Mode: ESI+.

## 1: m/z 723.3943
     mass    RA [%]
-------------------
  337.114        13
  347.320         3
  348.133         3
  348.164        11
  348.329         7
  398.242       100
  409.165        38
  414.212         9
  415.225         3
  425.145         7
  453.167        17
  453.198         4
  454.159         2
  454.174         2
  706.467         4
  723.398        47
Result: Ion C41H49F2N8O2+; neutral C41H48F2N8O2, RDBE 21; structure open. Eluted at 37 s.
Annotated peaks: 723.398 C41H49F2N8O2+ (precursor); 453.167 C30H23F2O2+; 409.165 C25H21N4O2+

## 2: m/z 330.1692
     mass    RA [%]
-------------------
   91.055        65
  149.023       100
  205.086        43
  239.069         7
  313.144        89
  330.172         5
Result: The ion is C19H24NO4+. Likely class: Benzene and substituted derivatives. Confidence 1.00. Eluted at 62 s.
Annotated peaks: 330.172 C19H24NO4+ (precursor); 313.144 C19H21O4+; 205.086 C12H13O3+; 149.023 C8H5O3+; 91.055 C7H7+

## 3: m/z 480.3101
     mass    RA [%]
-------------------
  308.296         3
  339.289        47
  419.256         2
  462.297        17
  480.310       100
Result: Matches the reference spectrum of LPE 18:1: C23H46NO7P, ion [M+H]+. The chain is known only by its carbons and double bonds. Class: lysophosphatidylethanolamine. Eluted at 114 s.
Annotated peaks: 480.310 C23H47NO7P+ (precursor); 462.297 C23H45NO6P+; 419.256 C21H40O6P+; 339.289 C21H39O3+

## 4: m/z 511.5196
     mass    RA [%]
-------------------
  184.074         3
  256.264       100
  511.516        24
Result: The ion is C32H67N2O2+. Confidence 0.96. Eluted at 151 s.
Annotated peaks: 511.516 C32H67N2O2+ (precursor); 256.264 C16H34NO+

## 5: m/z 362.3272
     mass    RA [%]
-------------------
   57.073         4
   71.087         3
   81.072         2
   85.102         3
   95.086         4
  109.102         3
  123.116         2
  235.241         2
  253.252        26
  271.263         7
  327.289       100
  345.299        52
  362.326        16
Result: The ion is C20H44NO4+. Likely class: Glycerolipids. Confidence 1.00. Eluted at 193 s.
Annotated peaks: 362.326 C20H44NO4+ (precursor); 345.299 C20H41O4+; 327.289 C20H39O3+; 271.263 C17H35O2+; 253.252 C17H33O+

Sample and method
Sample origin: Mus musculus
Study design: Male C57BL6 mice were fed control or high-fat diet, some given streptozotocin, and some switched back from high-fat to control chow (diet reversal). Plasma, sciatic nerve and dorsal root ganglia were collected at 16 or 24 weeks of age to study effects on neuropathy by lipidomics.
Material: dorsal root ganglia
Strain: C57BL/6
Time: 16 weeks of age
Treatment: high-fat diet
Title: Metabolomics Workbench ST000676 - GNPS - Effect of high fat diet and streptozotocin treatment on neuropathy
Tags: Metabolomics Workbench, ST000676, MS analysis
